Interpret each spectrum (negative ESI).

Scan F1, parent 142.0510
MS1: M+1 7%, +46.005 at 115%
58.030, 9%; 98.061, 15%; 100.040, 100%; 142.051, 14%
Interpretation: C6H8NO3-; most likely C6H9NO3 as [M-H]-. No structure assigned. Likely class: Carboxylic acids and derivatives. It comes off at 0.9 min. Collision energy 30.
Candidates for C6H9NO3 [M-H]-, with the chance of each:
1-acetylazetidine-2-carboxylic acid, CC(=O)N1CCC1C(=O)O 11%
1-acetamidocyclopropane-1-carboxylic acid, CC(=O)NC1(C(=O)O)CC1 6%
2-acetamidobut-2-enoic acid, CC=C(NC(C)=O)C(=O)O 4%
not listed 79%
Annotated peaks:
58.030 = C2H4NO- loss of C4H4O2
98.061 = C5H8NO- loss of CO2
100.040 = C4H6NO2- loss of C2H2O
142.051 = precursor

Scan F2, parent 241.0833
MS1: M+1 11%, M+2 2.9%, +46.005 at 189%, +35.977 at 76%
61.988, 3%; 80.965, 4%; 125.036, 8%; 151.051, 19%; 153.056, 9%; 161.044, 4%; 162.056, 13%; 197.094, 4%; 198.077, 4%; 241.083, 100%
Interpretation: The ion is C10H13N2O5-. It comes off at 0.9 min. Collision energy 30.
Annotated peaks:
125.036 = C5H5N2O2- loss of C5H8O3
151.051 = C7H7N2O2- loss of C3H6O3
153.056 = C8H9O3- loss of C2H4N2O2
162.056 = C9H8NO2- loss of CH5NO3
197.094 = C9H13N2O3- loss of CO2
198.077 = C9H12NO4- loss of HNCO
241.083 = precursor

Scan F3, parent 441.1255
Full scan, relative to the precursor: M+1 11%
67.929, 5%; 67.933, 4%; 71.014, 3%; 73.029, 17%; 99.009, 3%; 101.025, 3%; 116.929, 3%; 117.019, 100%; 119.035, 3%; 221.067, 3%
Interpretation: The ion is C16H25O14-. It comes off at 0.9 min. Collision energy 30.
Annotated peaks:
73.029 = C3H5O2-
117.019 = C4H5O4-

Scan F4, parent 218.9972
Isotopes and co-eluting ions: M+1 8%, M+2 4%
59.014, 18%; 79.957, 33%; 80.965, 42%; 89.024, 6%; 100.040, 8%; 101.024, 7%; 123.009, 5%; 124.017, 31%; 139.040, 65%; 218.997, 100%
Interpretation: C7H7O6S-; most likely C7H8O6S as [M-H]-. No structure assigned. Likely class: Organic sulfuric acids and derivatives. It comes off at 0.9 min. Collision energy 30.
Candidates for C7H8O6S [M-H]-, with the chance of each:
COc1cc(OS(=O)(=O)O)ccc1O (in silico) 13%
(4-hydroxy-2-methoxyphenyl) hydrogen sulfate, COc1cc(O)ccc1OS(=O)(=O)O 9%
2-methylpyrogallol sulfate, COc1c(O)cccc1OS(=O)(=O)O 6%
not listed 72%
Annotated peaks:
59.014 = C2H3O2- loss of C5H4O4S
80.965 = HO3S- loss of C7H6O3
89.024 = C3H5O3- loss of C4H2O3S
101.024 = C4H5O3- loss of C3H2O3S
124.017 = C6H4O3-•
139.040 = C7H7O3- loss of SO3
218.997 = precursor

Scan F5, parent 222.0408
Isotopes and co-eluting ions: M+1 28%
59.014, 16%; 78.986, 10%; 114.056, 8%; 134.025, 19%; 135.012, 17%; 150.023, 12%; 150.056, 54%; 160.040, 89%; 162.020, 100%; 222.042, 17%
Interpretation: No annotation. It comes off at 1.0 min. Collision energy 30.

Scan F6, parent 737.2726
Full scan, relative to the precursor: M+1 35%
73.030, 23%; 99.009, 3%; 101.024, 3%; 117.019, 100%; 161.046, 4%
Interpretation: The ion is best explained as C28H49O22-. It comes off at 1.0 min. Collision energy 30.
Annotated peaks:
73.030 = C3H5O2-
117.019 = C4H5O4-

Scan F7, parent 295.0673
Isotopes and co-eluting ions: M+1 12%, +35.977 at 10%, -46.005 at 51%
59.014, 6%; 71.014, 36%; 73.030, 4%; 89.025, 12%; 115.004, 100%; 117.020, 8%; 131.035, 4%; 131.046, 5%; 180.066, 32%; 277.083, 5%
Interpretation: The ion is C10H15O10-. It comes off at 1.0 min. Collision energy 30.
Annotated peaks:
59.014 = C2H3O2-
71.014 = C3H3O2-
73.030 = C3H5O2-
89.025 = C3H5O3-
115.004 = C4H3O4- loss of C6H12O6
117.020 = C4H5O4- loss of C6H10O6

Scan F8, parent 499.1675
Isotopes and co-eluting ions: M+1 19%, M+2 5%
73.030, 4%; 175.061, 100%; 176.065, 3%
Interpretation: Best ion formula, uncertain: C19H31O15-. It comes off at 1.2 min. Collision energy 30.
Annotated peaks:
175.061 = C7H11O5-

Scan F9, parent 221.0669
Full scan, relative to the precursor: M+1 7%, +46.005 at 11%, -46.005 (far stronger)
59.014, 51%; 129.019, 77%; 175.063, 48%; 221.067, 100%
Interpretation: The ion is C8H13O7-. It comes off at 1.2 min. Collision energy 30.
Annotated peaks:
59.014 = C2H3O2- loss of C6H10O5
129.019 = C5H5O4- loss of C3H8O3
221.067 = precursor

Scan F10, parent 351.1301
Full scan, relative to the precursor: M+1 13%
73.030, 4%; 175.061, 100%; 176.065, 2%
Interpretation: The ion is C14H23O10-. It comes off at 1.3 min. Collision energy 30.
Annotated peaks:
175.061 = C7H11O5- loss of C7H12O5

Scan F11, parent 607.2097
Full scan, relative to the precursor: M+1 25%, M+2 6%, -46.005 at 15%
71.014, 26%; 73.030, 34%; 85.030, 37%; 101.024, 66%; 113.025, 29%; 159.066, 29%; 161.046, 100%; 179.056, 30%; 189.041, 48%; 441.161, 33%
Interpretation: The ion is C22H39O19-. It comes off at 1.3 min. Collision energy 30.
Annotated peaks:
71.014 = C3H3O2-
73.030 = C3H5O2-
85.030 = C4H5O2-
101.024 = C4H5O3-
113.025 = C5H5O3-
159.066 = C7H11O4-
161.046 = C6H9O5-
179.056 = C6H11O6-
189.041 = C7H9O6-
441.161 = C17H29O13- loss of C5H10O6

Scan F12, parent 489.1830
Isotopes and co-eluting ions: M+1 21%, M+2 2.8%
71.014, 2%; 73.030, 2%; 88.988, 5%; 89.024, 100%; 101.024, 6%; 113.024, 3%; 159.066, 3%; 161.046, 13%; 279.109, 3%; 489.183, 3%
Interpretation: Best ion formula, uncertain: C18H33O15-. It comes off at 1.3 min. Collision energy 30.
Annotated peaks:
88.988 = C2HO4-
89.024 = C3H5O3-
101.024 = C4H5O3-
161.046 = C6H9O5-
489.183 = precursor

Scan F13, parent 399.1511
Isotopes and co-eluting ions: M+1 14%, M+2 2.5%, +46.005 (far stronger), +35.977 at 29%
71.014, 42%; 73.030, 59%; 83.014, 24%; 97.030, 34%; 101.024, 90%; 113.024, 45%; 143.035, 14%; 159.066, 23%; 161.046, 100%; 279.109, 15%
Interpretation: C15H27O12-; most likely C15H28O12 as [M-H]-. No structure assigned. It comes off at 1.3 min. Collision energy 30.
Candidates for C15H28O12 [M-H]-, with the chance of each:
CC(O)COC1C(O)C(CO)OC(OC2C(CO)OC(O)C(O)C2O)C1O 18%
CC(O)COCC1OC(OC2C(CO)OC(O)C(O)C2O)C(O)C(O)C1O (in silico) 4%
OCCCOCC1OC(OC2C(CO)OC(O)C(O)C2O)C(O)C(O)C1O 4%
CC(O)COC1C(OC2C(CO)OC(O)C(O)C2O)OC(CO)C(O)C1O 3%
not listed 71%
Annotated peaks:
71.014 = C3H3O2-
73.030 = C3H5O2-
83.014 = C4H3O2-
97.030 = C5H5O2-
101.024 = C4H5O3-
113.024 = C5H5O3-
143.035 = C6H7O4-
159.066 = C7H11O4-
161.046 = C6H9O5-
279.109 = C11H19O8- loss of C4H8O4

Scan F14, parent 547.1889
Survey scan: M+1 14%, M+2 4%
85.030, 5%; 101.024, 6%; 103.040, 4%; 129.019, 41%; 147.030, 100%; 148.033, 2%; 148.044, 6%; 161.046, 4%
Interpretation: The ion is C20H35O17-. Another ion of the same compound would help confirm this. It comes off at 1.3 min. Collision energy 30.
Annotated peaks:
85.030 = C4H5O2-
101.024 = C4H5O3-
129.019 = C5H5O4-
147.030 = C5H7O5-
161.046 = C6H9O5-

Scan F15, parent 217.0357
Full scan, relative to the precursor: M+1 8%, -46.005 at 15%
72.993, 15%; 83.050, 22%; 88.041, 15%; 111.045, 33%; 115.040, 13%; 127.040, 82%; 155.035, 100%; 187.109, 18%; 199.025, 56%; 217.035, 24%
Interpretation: The ion is C8H9O7-. It comes off at 1.3 min. Collision energy 30.
Annotated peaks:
72.993 = C2HO3- loss of C6H8O4
83.050 = C5H7O- loss of C3H2O6
111.045 = C6H7O2- loss of C2H2O5
115.040 = C5H7O3- loss of C3H2O4
127.040 = C6H7O3- loss of C2H2O4
155.035 = C7H7O4- loss of CH2O3
199.025 = C8H7O6- loss of H2O
217.035 = precursor

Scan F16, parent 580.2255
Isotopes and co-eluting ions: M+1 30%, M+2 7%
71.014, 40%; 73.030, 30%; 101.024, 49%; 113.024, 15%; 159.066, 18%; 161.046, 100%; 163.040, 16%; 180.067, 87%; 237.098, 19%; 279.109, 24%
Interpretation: Level 4: C24H38NO15-. It comes off at 1.3 min. Collision energy 30.
Annotated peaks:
71.014 = C3H3O2-
73.030 = C3H5O2-
101.024 = C4H5O3-
113.024 = C5H5O3-
159.066 = C7H11O4-
161.046 = C6H9O5-
163.040 = C9H7O3-
180.067 = C9H10NO3-
237.098 = C9H17O7-
279.109 = C11H19O8-

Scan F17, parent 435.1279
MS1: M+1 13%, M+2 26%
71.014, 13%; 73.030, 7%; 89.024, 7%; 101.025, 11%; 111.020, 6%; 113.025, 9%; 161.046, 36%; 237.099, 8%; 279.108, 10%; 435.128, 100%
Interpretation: The ion is C15H28ClO12-. Another ion of the same compound would help confirm this. It comes off at 1.3 min. Collision energy 30.
Annotated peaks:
71.014 = C3H3O2-
73.030 = C3H5O2-
89.024 = C3H5O3-
101.025 = C4H5O3-
113.025 = C5H5O3-
161.046 = C6H9O5-
237.099 = C9H17O7- loss of C6H11ClO5
279.108 = C11H19O8- loss of C4H9ClO4
435.128 = precursor

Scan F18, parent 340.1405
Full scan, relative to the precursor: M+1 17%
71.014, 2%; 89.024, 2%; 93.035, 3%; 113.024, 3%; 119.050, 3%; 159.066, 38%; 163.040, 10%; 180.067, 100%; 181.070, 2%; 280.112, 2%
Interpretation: The ion is C16H22NO7-. Likely class: Carboxylic acids and derivatives. It comes off at 1.4 min. Collision energy 30.
Annotated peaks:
159.066 = C7H11O4- loss of C9H11NO3
163.040 = C9H7O3- loss of C7H15NO4
180.067 = C9H10NO3- loss of C7H12O4

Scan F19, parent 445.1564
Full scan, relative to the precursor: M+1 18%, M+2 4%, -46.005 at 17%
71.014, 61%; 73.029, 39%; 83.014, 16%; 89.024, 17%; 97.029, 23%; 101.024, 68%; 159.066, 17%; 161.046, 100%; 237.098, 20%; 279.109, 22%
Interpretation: The ion is C16H29O14-. Likely class: Organooxygen compounds. It comes off at 1.4 min. Collision energy 30.
Annotated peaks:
71.014 = C3H3O2-
73.029 = C3H5O2-
83.014 = C4H3O2-
89.024 = C3H5O3-
97.029 = C5H5O2-
101.024 = C4H5O3-
159.066 = C7H11O4-
161.046 = C6H9O5-
237.098 = C9H17O7-
279.109 = C11H19O8- loss of C5H10O6

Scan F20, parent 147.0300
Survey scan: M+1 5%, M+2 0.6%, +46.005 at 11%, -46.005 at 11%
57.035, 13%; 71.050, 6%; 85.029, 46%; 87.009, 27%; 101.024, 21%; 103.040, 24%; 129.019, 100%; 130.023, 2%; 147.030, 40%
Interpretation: The ion is C5H7O5-. It comes off at 1.4 min. Collision energy 30.
Annotated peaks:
57.035 = C3H5O- loss of C2H2O4
85.029 = C4H5O2- loss of CH2O3
87.009 = C3H3O3- loss of C2H4O2
101.024 = C4H5O3- loss of CH2O2
103.040 = C4H7O3- loss of CO2
129.019 = C5H5O4- loss of H2O
147.030 = precursor

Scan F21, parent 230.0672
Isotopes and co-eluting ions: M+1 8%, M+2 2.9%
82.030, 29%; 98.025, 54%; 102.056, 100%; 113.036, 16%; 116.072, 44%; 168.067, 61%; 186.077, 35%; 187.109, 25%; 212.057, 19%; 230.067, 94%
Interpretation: The ion is C9H12NO6-. Likely class: Carboxylic acids and derivatives. It comes off at 1.4 min. Collision energy 30.
Annotated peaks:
82.030 = C4H4NO- loss of C5H8O5
98.025 = C4H4NO2- loss of C5H8O4
102.056 = C4H8NO2- loss of C5H4O4
116.072 = C5H10NO2- loss of C4H2O4
168.067 = C8H10NO3- loss of CH2O3
186.077 = C8H12NO4- loss of CO2
212.057 = C9H10NO5- loss of H2O
230.067 = precursor

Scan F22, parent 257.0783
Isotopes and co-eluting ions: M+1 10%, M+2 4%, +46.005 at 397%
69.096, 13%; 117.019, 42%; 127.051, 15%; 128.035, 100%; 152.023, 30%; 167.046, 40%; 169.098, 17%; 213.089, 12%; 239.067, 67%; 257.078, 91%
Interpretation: The ion is C10H13N2O6-. Likely class: Carboxylic acids and derivatives. It comes off at 1.4 min. Collision energy 30.
Annotated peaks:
117.019 = C4H5O4- loss of C6H8N2O2
127.051 = C5H7N2O2- loss of C5H6O4
128.035 = C5H6NO3- loss of C5H7NO3
152.023 = C6H4N2O3-•
167.046 = C7H7N2O3- loss of C3H6O3
169.098 = C8H13N2O2- loss of C2O4
213.089 = C9H13N2O4- loss of CO2
239.067 = C10H11N2O5- loss of H2O
257.078 = precursor

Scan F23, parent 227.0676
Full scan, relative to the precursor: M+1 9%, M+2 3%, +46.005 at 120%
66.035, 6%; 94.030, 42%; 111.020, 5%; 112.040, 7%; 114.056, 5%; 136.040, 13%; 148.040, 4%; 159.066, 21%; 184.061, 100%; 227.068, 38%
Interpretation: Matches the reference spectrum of deoxyuridine. Formula C9H12N2O5, ion [M-H]-, structure OC1CC(n2ccc(O)nc2=O)OC1CO. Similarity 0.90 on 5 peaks. It comes off at 1.4 min. Collision energy 30.
Annotated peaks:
66.035 = C4H4N- loss of C5H7NO5
94.030 = C5H4NO- loss of C4H7NO4
111.020 = C4H3N2O2- from *n1ccc(O)nc1=O
112.040 = C5H6NO2- loss of C4H5NO3
136.040 = C7H6NO2- loss of C2H5NO3
184.061 = C8H10NO4- loss of HNCO
227.068 = precursor

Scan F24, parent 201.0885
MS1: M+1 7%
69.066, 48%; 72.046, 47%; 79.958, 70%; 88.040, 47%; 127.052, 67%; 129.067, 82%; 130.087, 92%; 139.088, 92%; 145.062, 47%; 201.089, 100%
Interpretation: The ion is C8H13N2O4-. Likely class: Carboxylic acids and derivatives. It comes off at 1.4 min. Collision energy 30.
Annotated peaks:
72.046 = C3H6NO- loss of C5H7NO3
88.040 = C3H6NO2- loss of C5H7NO2
127.052 = C5H7N2O2- loss of C3H6O2
129.067 = C5H9N2O2- loss of C3H4O2
130.087 = C6H12NO2- loss of C2HNO2
139.088 = C7H11N2O- loss of CH2O3
145.062 = C5H9N2O3- loss of C3H4O
201.089 = precursor

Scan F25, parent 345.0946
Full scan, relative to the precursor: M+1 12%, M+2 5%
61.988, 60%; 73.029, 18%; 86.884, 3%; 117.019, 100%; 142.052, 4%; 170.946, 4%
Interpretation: Best ion formula, uncertain: C13H17N2O9-. Another ion of the same compound would help confirm this. It comes off at 1.4 min. Collision energy 30.
Annotated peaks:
73.029 = C3H5O2-
117.019 = C4H5O4-

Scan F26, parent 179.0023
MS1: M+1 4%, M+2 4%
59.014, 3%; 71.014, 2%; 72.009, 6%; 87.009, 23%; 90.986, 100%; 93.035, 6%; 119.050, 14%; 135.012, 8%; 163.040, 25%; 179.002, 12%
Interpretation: The ion is C5H7O5S-. It comes off at 1.4 min. Collision energy 30.
Annotated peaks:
87.009 = C3H3O3- loss of C2H4O2S
90.986 = C2H3O2S- loss of C3H4O3
135.012 = C4H7O3S- loss of CO2
179.002 = precursor

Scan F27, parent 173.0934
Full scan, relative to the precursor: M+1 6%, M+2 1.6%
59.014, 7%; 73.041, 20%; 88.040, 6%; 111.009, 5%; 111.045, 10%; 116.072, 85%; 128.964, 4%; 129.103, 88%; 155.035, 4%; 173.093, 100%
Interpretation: The ion is C7H13N2O3-. Likely class: Carboxylic acids and derivatives. It comes off at 1.4 min. Collision energy 30.
Annotated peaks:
59.014 = C2H3O2- loss of C5H10N2O
73.041 = C2H5N2O- loss of C5H8O2
88.040 = C3H6NO2- loss of C4H7NO
111.045 = C6H7O2- loss of CH6N2O
116.072 = C5H10NO2- loss of C2H3NO
129.103 = C6H13N2O- loss of CO2
173.093 = precursor

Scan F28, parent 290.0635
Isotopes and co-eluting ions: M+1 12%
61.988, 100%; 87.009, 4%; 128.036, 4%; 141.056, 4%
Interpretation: Precursor ion composition C9H12N3O8-; no structure assigned. It comes off at 1.5 min. Collision energy 30.
Annotated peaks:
128.036 = C5H6NO3- loss of C4H6N2O5
141.056 = C7H9O3- loss of C2H3N3O5

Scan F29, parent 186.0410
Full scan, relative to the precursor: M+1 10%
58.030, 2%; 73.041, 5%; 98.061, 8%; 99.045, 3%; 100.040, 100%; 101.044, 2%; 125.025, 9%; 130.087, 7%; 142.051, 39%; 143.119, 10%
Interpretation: C7H8NO5-; most likely C7H9NO5 as [M-H]-. No structure assigned. It comes off at 1.5 min. Collision energy 30.
Candidates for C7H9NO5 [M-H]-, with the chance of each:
2-acetamidopent-2-enedioic acid, CC(=O)NC(=CCC(=O)O)C(=O)O 18%
Macpca, O=C(O)CC(=O)NC1(C(=O)O)CC1 15%
not listed 67%
Annotated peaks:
98.061 = C5H8NO- loss of C2O4
100.040 = C4H6NO2- loss of C3H2O3
125.025 = C6H5O3- loss of CH3NO2
142.051 = C6H8NO3- loss of CO2

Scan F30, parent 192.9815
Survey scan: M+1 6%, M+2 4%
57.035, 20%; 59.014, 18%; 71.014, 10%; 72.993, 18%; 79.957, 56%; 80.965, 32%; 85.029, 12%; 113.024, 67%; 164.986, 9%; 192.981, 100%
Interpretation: C5H5O6S-; most likely C5H6O6S as [M-H]-. No structure assigned. It comes off at 1.5 min. Collision energy 30.
Annotated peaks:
57.035 = C3H5O- loss of C2O5S
59.014 = C2H3O2- loss of C3H2O4S
71.014 = C3H3O2- loss of C2H2O4S
72.993 = C2HO3- loss of C3H4O3S
80.965 = HO3S- loss of C5H4O3
85.029 = C4H5O2- loss of CO4S
113.024 = C5H5O3- loss of SO3
164.986 = C4H5O5S- loss of CO
192.981 = precursor

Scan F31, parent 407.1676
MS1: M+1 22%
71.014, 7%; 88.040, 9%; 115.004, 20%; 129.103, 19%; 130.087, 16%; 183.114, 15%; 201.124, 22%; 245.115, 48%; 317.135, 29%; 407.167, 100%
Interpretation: C16H27N2O10-; most likely C16H28N2O10 as [M-H]-. No structure assigned. It comes off at 1.5 min. Collision energy 30.
Candidates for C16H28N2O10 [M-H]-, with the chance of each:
N-(1-deoxyfructos-1-yl)-isoleucyl-aspartate, CCC(C)C(NCC1(O)OCC(O)C(O)C1O)C(=O)NC(CC(=O)O)C(=O)O 18%
not listed 82%
Annotated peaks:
71.014 = C3H3O2-
88.040 = C3H6NO2-
115.004 = C4H3O4-
129.103 = C6H13N2O-
130.087 = C6H12NO2-
183.114 = C9H15N2O2-
201.124 = C9H17N2O3-
245.115 = C10H17N2O5- loss of C6H10O5
317.135 = C13H21N2O7- loss of C3H6O3
407.167 = precursor

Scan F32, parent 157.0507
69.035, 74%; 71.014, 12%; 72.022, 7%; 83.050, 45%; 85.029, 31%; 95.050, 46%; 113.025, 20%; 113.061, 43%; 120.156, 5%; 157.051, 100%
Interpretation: The ion is C7H9O4-. It comes off at 1.5 min. Collision energy 30.
Annotated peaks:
69.035 = C4H5O- loss of C3H4O3
71.014 = C3H3O2- loss of C4H6O2
83.050 = C5H7O- loss of C2H2O3
85.029 = C4H5O2- loss of C3H4O2
95.050 = C6H7O- loss of CH2O3
113.025 = C5H5O3- loss of C2H4O
113.061 = C6H9O2- loss of CO2
157.051 = precursor

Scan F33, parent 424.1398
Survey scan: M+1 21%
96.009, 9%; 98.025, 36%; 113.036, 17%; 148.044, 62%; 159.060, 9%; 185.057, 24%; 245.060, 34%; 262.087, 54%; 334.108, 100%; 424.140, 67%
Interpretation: C15H26N3O9S-; most likely C15H27N3O9S as [M-H]-. No structure assigned. Likely class: Carboxylic acids and derivatives. It comes off at 1.5 min. Collision energy 30.
Candidates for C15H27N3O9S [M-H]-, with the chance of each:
CSCCC(NC(=O)C(CC(N)=O)NCC(=O)C(O)C(O)C(O)CO)C(=O)O (in silico) 18%
not listed 82%
Annotated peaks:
96.009 = C4H2NO2-
98.025 = C4H4NO2-
113.036 = C4H5N2O2-
148.044 = C5H10NO2S-
159.060 = C6H11N2OS-
185.057 = C7H9N2O4-
245.060 = C9H13N2O4S- loss of C6H13NO5
262.087 = C9H16N3O4S- loss of C6H10O5
334.108 = C12H20N3O6S- loss of C3H6O3
424.140 = precursor

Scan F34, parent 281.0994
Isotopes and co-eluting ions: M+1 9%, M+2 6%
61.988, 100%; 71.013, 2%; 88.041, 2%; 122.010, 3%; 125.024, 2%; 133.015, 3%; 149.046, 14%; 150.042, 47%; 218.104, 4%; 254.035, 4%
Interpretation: Unknown. It comes off at 1.6 min. Collision energy 30.

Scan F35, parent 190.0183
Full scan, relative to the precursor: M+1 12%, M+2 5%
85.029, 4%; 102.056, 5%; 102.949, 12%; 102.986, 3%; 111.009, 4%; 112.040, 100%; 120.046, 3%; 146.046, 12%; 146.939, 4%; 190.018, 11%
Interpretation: C6H8NO4S-; most likely C6H9NO4S as [M-H]-. No structure assigned. Likely class: Carboxylic acids and derivatives. It comes off at 1.6 min. Collision energy 30.
Candidates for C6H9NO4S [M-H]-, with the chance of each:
2-methyl-1,3-thiazolidine-2,4-dicarboxylic acid, CC1(C(=O)O)NC(C(=O)O)CS1 14%
2-(2-oxopropanoylamino)-3-sulfanylpropanoic acid, CC(=O)C(=O)NC(CS)C(=O)O (in silico) 11%
not listed 75%
Annotated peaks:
85.029 = C4H5O2- loss of C2H3NO2S
102.056 = C4H8NO2- loss of C2O2S
112.040 = C5H6NO2- loss of CH2O2S
146.046 = C5H8NO4- loss of CS
190.018 = precursor

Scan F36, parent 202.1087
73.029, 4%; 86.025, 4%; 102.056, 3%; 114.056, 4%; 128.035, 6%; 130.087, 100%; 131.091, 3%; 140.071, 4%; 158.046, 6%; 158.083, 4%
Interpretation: C9H16NO4-; most likely C9H17NO4 as [M-H]-. No structure assigned. Likely class: Carboxylic acids and derivatives. It comes off at 1.6 min. Collision energy 30.
Candidates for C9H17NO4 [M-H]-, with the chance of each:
2-(2-carboxyethylamino)-4-methylpentanoic acid, CC(C)CC(NCCC(=O)O)C(=O)O 10%
2-(2-carboxyethylamino)-3-methylpentanoic acid, CCC(C)C(NCCC(=O)O)C(=O)O 4%
not listed 86%
Annotated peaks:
73.029 = C3H5O2- loss of C6H11NO2
86.025 = C3H4NO2- loss of C6H12O2
114.056 = C5H8NO2- loss of C4H8O2
128.035 = C5H6NO3- loss of C4H10O
130.087 = C6H12NO2- loss of C3H4O2
140.071 = C7H10NO2- loss of C2H6O2
158.046 = C6H8NO4- loss of C3H8

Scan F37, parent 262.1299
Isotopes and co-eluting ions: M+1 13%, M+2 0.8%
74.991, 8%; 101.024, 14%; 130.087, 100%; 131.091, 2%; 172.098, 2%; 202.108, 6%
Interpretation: C11H20NO6-; most likely C11H21NO6 as [M-H]-. No structure assigned. Likely class: Carboxylic acids and derivatives. It comes off at 1.9 min. Collision energy 30.
Candidates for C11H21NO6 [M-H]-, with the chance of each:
CC(C)CC(NCC(=O)C(O)C(O)CO)C(=O)O 17%
CCC(C)C(NCC(=O)C(O)C(O)CO)C(=O)O 5%
not listed 78%
Annotated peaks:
101.024 = C4H5O3- loss of C7H15NO3
130.087 = C6H12NO2- loss of C5H8O4
202.108 = C9H16NO4- loss of C2H4O2

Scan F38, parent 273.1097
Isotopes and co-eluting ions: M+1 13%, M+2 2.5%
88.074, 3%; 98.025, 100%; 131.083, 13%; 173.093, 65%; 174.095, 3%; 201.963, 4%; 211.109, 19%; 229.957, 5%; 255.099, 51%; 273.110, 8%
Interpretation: C11H17N2O6-; most likely C11H18N2O6 as [M-H]-. No structure assigned. Likely class: Carboxylic acids and derivatives. It comes off at 1.9 min. Collision energy 30.
Candidates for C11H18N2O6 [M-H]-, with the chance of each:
CC(=O)NCCCC(NC(=O)CCC(=O)O)C(=O)O (in silico) 6%
CC(=O)NC(CCCNC(=O)CCC(=O)O)C(=O)O (in silico) 5%
not listed 89%
Annotated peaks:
98.025 = C4H4NO2- loss of C7H13NO4
131.083 = C5H11N2O2- loss of C6H6O4
173.093 = C7H13N2O3- loss of C4H4O3
211.109 = C10H15N2O3- loss of CH2O3
255.099 = C11H15N2O5- loss of H2O
273.110 = precursor

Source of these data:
MS platform: Thermo Scientific Q Exactive Plus
